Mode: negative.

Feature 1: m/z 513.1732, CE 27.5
59.0139 / 68% C2H3O2-
71.0138 / 29% C3H3O2-
85.0297 / 13% C4H5O2-
87.0090 / 10% C3H3O3-
89.0244 / 29% C3H5O3-
96.9600 / 24%
101.0245 / 20% C4H5O3-
113.0247 / 8% C5H5O3-
121.0534 / 13% C7H7NO-•
122.0613 / 21% C7H8NO-
138.0564 / 12% C7H8NO2-
184.1131 / 8% C13H14N-
188.0714 / 8% C11H10NO2-
202.1239 / 12% C13H16NO-
204.0674 / 10% C11H10NO3-
229.0981 / 10% C13H13N2O2-
231.1142 / 36% C13H15N2O2-
246.1135 / 10% C14H16NO3-
271.1096 / 39% C15H15N2O3-
451.1730 / 27% C21H27N2O9- (CH2O3 lost)
495.1603 / 9%
513.1729 / 100% C22H29N2O12- precursor
Identity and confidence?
Ion C22H29N2O12-, likely [M-H]- of C22H30N2O12; structure open.

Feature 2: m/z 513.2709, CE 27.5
59.0139 / 96% C2H3O2-
71.0139 / 2%
85.0296 / 2%
113.0246 / 4% C5H5O3-
121.1024 / 11% C9H13-
125.0970 / 5% C8H13O-
185.1184 / 11% C10H17O3-
197.1183 / 3%
291.1971 / 100% C18H27O3-
305.2120 / 3%
333.2079 / 6% C20H29O4-
What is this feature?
Ion formula C26H41O10-; adduct and structure open.

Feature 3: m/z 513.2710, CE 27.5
59.0139 / 77% C2H3O2-
61.9885 / 3%
71.0138 / 7% C3H3O2-
89.0247 / 4% C3H5O3-
101.0247 / 4% C4H5O3-
113.0246 / 6% C5H5O3-
165.1286 / 22% C11H17O-
247.2069 / 10% C17H27O-
273.1870 / 6% C18H25O2-
291.1971 / 100% C18H27O3-
305.2112 / 3%
333.2084 / 5% C20H29O4-
What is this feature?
Ion formula C26H41O10-; adduct and structure open.

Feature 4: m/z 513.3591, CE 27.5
59.0139 / 17% C2H3O2-
70.1013 / 4%
140.0570 / 4%
453.3385 / 6% C30H45O3- (C2H4O2 lost)
469.3335 / 54% C30H45O4- (C2H4O lost)
513.3600 / 100% C32H49O5- precursor
Identity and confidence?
Ion formula C32H49O5-; adduct and structure open.

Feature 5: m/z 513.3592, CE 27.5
56.9502 / 1%
59.0139 / 8% C2H3O2-
177.7945 / 1%
216.2403 / 1%
313.7104 / 1%
328.9704 / 1%
341.9028 / 1%
393.3124 / 1%
395.1217 / 1%
453.3387 / 8% C30H45O3- (C2H4O2 lost)
469.3311 / 1% C30H45O4- (C2H4O lost)
493.2835 / 1%
513.3596 / 100% C32H49O5- precursor
Annotation?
Ion formula C32H49O5-; adduct and structure open.

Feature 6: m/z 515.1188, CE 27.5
59.0139 / 6% C2H3O2- acetate or sugar cross-ring ion
67.0191 / 4% C4H3O-
71.0140 / 5% C3H3O2-
85.0294 / 7% C4H5O2-
93.0346 / 26% C6H5O-
96.9601 / 4%
109.0300 / 4% C6H5O2- from *c1ccc(O)c(O)c1
111.0452 / 7% C6H7O2-
121.0296 / 4%
134.0376 / 5%
135.0453 / 82% C8H7O2- from *C=Cc1ccc(O)c(O)c1
137.0245 / 11% C7H5O3-
152.0117 / 4%
155.0353 / 4% C7H7O4-
161.0242 / 7% C9H5O3- from *C(=O)C=Cc1ccc(O)c(O)c1
173.0456 / 100% C7H9O5-
179.0351 / 62% C9H7O4- caffeate
191.0563 / 47% C7H11O6- quinate
251.0716 / 5%
323.0564 / 5%
353.0885 / 68% C16H17O9-
515.1193 / 5% C25H23O12- precursor
Identity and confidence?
C25H24O12, seen as [M-H]-. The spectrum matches 3,4-di-O-caffeoylquinic acid, C(=Cc1ccc(O)c(O)c1)C(=O)OC1CC(O)(C(=O)O)CC(O)C1OC(=O)C=Cc1ccc(O)c(O)c1 (MSI level 2).

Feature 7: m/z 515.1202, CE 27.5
67.0190 / 8% C4H3O-
85.0295 / 16% C4H5O2-
87.0088 / 15% C3H3O3-
93.0346 / 44% C6H5O-
109.0296 / 50% C6H5O2-
135.0453 / 14% C8H7O2-
145.0299 / 23% C9H5O2-
150.0324 / 16% C8H6O3-•
161.0245 / 10% C9H5O3-
161.0608 / 12% C10H9O2-
165.0558 / 12% C9H9O3-
173.0458 / 14% C7H9O5-
179.0353 / 9% C9H7O4-
187.0401 / 20% C11H7O3-
191.0564 / 100% C7H11O6-
241.0507 / 8% C14H9O4-
271.0988 / 8% C16H15O4-
281.0461 / 19% C16H9O5-
297.0779 / 12% C17H13O5-
323.0572 / 12% C18H11O6-
341.0677 / 11% C18H13O7-
515.1202 / 85% C25H23O12- precursor
Annotation?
Ion C25H23O12-, likely [M-H]- of C25H24O12; structure open.

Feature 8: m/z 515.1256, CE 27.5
59.0139 / 75% C2H3O2-
71.0138 / 60% C3H3O2-
72.9932 / 3%
73.0296 / 3%
85.0297 / 16% C4H5O2-
87.0089 / 10% C3H3O3-
89.0245 / 67% C3H5O3-
93.0349 / 7% C6H5O-
99.0089 / 17% C4H3O3-
101.0244 / 32% C4H5O3-
111.0092 / 8% C5H3O3-
111.0457 / 7% C6H7O2-
112.9882 / 50% C4HO4-
113.0245 / 20% C5H5O3-
119.0351 / 26% C4H7O4-
142.9986 / 17% C5H3O5-
161.0459 / 10% C6H9O5-
173.0092 / 14% C6H5O6-
173.0452 / 15% C7H9O5-
179.0562 / 29% C6H11O6-
191.0565 / 26% C7H11O6-
341.1096 / 100% C12H21O11-
Which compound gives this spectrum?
Ion formula C18H27O17-; adduct and structure open.

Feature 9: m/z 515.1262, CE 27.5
59.0139 / 77% C2H3O2-
71.0139 / 64% C3H3O2-
72.9933 / 7% C2HO3-
73.0296 / 4%
85.0297 / 17% C4H5O2-
87.0090 / 9% C3H3O3-
89.0245 / 75% C3H5O3-
93.0348 / 9% C6H5O-
99.0088 / 18% C4H3O3-
101.0246 / 23% C4H5O3-
111.0089 / 15% C5H3O3-
112.9882 / 50% C4HO4-
113.0247 / 24% C5H5O3-
119.0350 / 23% C4H7O4-
129.0194 / 4%
142.9988 / 19% C5H3O5-
161.0458 / 9% C6H9O5-
173.0094 / 23% C6H5O6-
173.0456 / 11% C7H9O5-
179.0564 / 25% C6H11O6-
191.0565 / 11% C7H11O6-
341.1097 / 100% C12H21O11-
Identity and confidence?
Ion formula C18H27O17-; adduct and structure open.

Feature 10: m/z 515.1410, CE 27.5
59.0140 / 4% C2H3O2-
71.0140 / 2%
85.0295 / 14% C4H5O2-
93.0345 / 8% C6H5O-
96.9601 / 52%
127.0402 / 4%
133.0297 / 9% C8H5O2-
135.0453 / 4%
160.0171 / 4%
161.0245 / 66% C9H5O3-
173.0458 / 4%
179.0352 / 4% C9H7O4-
191.0563 / 100% C7H11O6-
323.0775 / 25% C15H15O8-
515.1406 / 27% C22H27O14- precursor
Which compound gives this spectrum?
Ion formula C22H27O14-; adduct and structure open.

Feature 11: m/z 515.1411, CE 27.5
85.0296 / 10% C4H5O2-
87.0087 / 3%
93.0346 / 7% C6H5O-
111.0453 / 3%
127.0400 / 3%
133.0297 / 8% C8H5O2-
135.0454 / 9% C8H7O2-
160.0164 / 4%
161.0246 / 56% C9H5O3-
173.0456 / 2%
179.0351 / 6% C9H7O4-
191.0564 / 100% C7H11O6-
323.0779 / 30% C15H15O8-
341.0888 / 2%
515.1417 / 21% C22H27O14- precursor
What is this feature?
Ion formula C22H27O14-; adduct and structure open.

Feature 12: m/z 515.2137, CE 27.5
59.0139 / 100% C2H3O2-
61.9883 / 6%
71.0138 / 9% C3H3O2-
92.1011 / 2%
120.0821 / 3%
121.0293 / 5% C7H5O2-
317.1526 / 3%
381.1199 / 9% C18H21O9-
What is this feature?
Ion formula C24H35O12-; adduct and structure open.

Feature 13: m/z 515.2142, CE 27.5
59.0139 / 100% C2H3O2-
61.9884 / 9%
71.0140 / 5% C3H3O2-
71.0502 / 5% C4H7O-
116.9288 / 7%
121.0297 / 10% C7H5O2-
221.0822 / 9% C12H13O4-
381.1204 / 8% C18H21O9-
471.3113 / 11%
What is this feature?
Ion formula C24H35O12-; adduct and structure open.

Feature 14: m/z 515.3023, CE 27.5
59.0139 / 13% C2H3O2-
61.9883 / 7%
85.0295 / 2%
121.0290 / 5% C7H5O2-
135.0448 / 1%
173.0453 / 2%
191.0565 / 2%
209.1173 / 2%
446.1518 / 2%
467.2815 / 70% C29H39O5- (CH4O2 lost)
485.2902 / 3% C29H41O6- (CH2O lost)
497.2683 / 2%
515.3019 / 100% C30H43O7- precursor
Which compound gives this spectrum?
Ion C30H43O7-, likely [M-H]- of C30H44O7; structure open.

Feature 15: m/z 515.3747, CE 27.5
61.9883 / 3%
455.3541 / 100% C30H47O3- (C2H4O2 lost)
What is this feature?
Ion formula C32H51O5-; adduct and structure open.
Candidates for C30H48O3 [M+CH3COO]-, with the chance of each: Polpunonic acid, CC1C(=O)CCC2C1(C)CCC1C2(C)CCC2(C)C3CC(C)(C(=O)O)CCC3(C)CCC12C (13%); Oleanolic acid, CC1(C)CCC2(C(=O)O)CCC3(C)C(=CCC4C5(C)CCC(O)C(C)(C)C5CCC43C)C2C1 (7%); Betulinic Acid, C=C(C)C1CCC2(C(=O)O)CCC3(C)C(CCC4C5(C)CCC(O)C(C)(C)C5CCC43C)C12 (6%); Katonic acid, CC1(C(=O)O)CCC2(C)CCC3(C)C(=CCC4C5(C)CCC(O)C(C)(C)C5CCC43C)C2C1 (6%); Bryonolic acid, CC1(C(=O)O)CCC2(C)CCC3(C)C4=C(CCC3(C)C2C1)C1(C)CCC(O)C(C)(C)C1CC4 (5%); not listed (63%)

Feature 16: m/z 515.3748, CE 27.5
59.0139 / 100% C2H3O2-
455.3541 / 11% C30H47O3- (C2H4O2 lost)
Annotation?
Ion formula C32H51O5-; adduct and structure open.

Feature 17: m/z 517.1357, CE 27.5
59.0138 / 3%
96.9603 / 5%
98.9560 / 3%
99.9259 / 10%
115.9210 / 8%
116.9288 / 7%
119.0504 / 100% C8H7O-
121.0297 / 12% C7H5O2-
163.0403 / 58% C9H7O3-
226.9647 / 2%
429.1206 / 2%
517.1343 / 8% C25H25O12- precursor
What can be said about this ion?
Ion formula C25H25O12-; adduct and structure open.

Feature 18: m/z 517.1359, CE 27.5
59.0139 / 9% C2H3O2-
71.0138 / 3%
85.0297 / 2%
89.0245 / 2%
93.0345 / 4%
96.9602 / 7%
119.0503 / 100% C8H7O-
121.0295 / 9% C7H5O2-
135.0454 / 3%
145.0300 / 3%
145.0665 / 3%
163.0402 / 42% C9H7O3-
191.0567 / 5% C7H11O6-
223.0771 / 11% C15H11O2-
429.1197 / 20% C22H21O9- (C3H4O3 lost)
517.1344 / 3% C25H25O12- precursor
Which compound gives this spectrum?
Ion formula C25H25O12-; adduct and structure open.

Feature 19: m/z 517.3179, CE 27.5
59.0139 / 5% C2H3O2-
61.9885 / 2%
121.0294 / 1%
293.2124 / 12% C18H29O3-
407.2574 / 1%
423.2914 / 4% C28H39O3- (C2H6O4 lost)
439.2880 / 3%
441.3042 / 2%
451.2863 / 4% C29H39O4- (CH6O3 lost)
457.2968 / 4% C28H41O5- (C2H4O2 lost)
469.2294 / 1%
469.2966 / 42% C29H41O5- (CH4O2 lost)
487.3089 / 11% C29H43O6- (CH2O lost)
517.3182 / 100% C30H45O7- precursor
Annotation?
Ion formula C30H45O7-; adduct and structure open.

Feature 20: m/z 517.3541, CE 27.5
471.3488 / 100% C30H47O4- (CH2O2 lost)
Best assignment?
Ion formula C31H49O6-; adduct and structure open. Class: Prenol lipids.

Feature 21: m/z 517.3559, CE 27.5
59.0138 / 16% C2H3O2-
61.9884 / 7%
121.0303 / 2%
338.3183 / 2%
373.2926 / 11%
375.2697 / 2%
391.3006 / 9% C28H39O-
423.2890 / 2%
455.3167 / 6% C29H43O4- (C2H6O2 lost)
457.3320 / 3%
469.2969 / 2%
485.3277 / 100% C30H45O5- (CH4O lost)
487.3097 / 2%
499.2986 / 10%
Annotation?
Ion C31H49O6-, likely [M-H]- of C31H50O6; structure open.
Candidates for C31H50O6 [M-H]-, with the chance of each: COC(=O)C12CCC(C)C(C)C1C1=CCC3C4(C)CC(O)C(O)C(C)(CO)C4C(O)CC3(C)C1(C)CC2 (23%); COC(=O)C12CCC(C)C(C)(O)C1C1=CCC3C4(C)CC(O)C(O)C(C)(CO)C4CCC3(C)C1(C)CC2 (6%); COC1C=C2C3CC(C)(C)CCC3(C(=O)O)CCC2(C)C2(C)CCC3C(C)(CO)C(O)C(O)CC3(C)C12 (3%); not listed (68%)

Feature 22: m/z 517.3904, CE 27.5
59.0139 / 100% C2H3O2-
97.0015 / 4%
316.3322 / 4%
455.3556 / 5%
Which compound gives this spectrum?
Ion formula C32H53O5-; adduct and structure open.
Candidates, with the chance of each: CC(=O)OC1CC2C3(C)CCC(O)C(C)(C)C3CCC2(C)C2(C)CCC(C3(C)CCC(C(C)(C)O)O3)C12 as [M-H]- (10%); gamma-Irigermanal, C=C1CCC(C)C(C)(C)C1CCC(C)=CCCC1(C)C(CCCO)C(=C(C)C=O)CCC1(C)O as [M+HCOO]- (4%); not listed (86%)

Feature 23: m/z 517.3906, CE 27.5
59.0139 / 100% C2H3O2-
133.0496 / 2%
455.3558 / 4%
457.3571 / 3%
469.2430 / 2%
Annotation?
Ion formula C32H53O5-; adduct and structure open.

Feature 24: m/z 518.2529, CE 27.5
59.0139 / 2%
61.9883 / 2%
78.9590 / 47% O3P-
96.9694 / 8% H2O4P-
150.9805 / 2%
152.9960 / 100% C3H6O5P-
171.0062 / 4%
431.2211 / 17% C21H36O7P- (C3H5NO2 lost)
518.2532 / 4% C24H41NO9P- precursor
Which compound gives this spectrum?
[M-H]- of LPS 18:3, C24H42NO9P.

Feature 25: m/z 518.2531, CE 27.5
59.0139 / 11% C2H3O2-
61.9885 / 6%
78.9591 / 49% O3P-
96.9696 / 9% H2O4P-
152.9960 / 100% C3H6O5P-
431.2208 / 18% C21H36O7P- (C3H5NO2 lost)
518.2537 / 4% C24H41NO9P- precursor
Which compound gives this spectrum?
[M-H]- of LPS 18:3, C24H42NO9P.

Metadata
Source given for the study: Prunus persica
Acquired on: Q Exactive
Study: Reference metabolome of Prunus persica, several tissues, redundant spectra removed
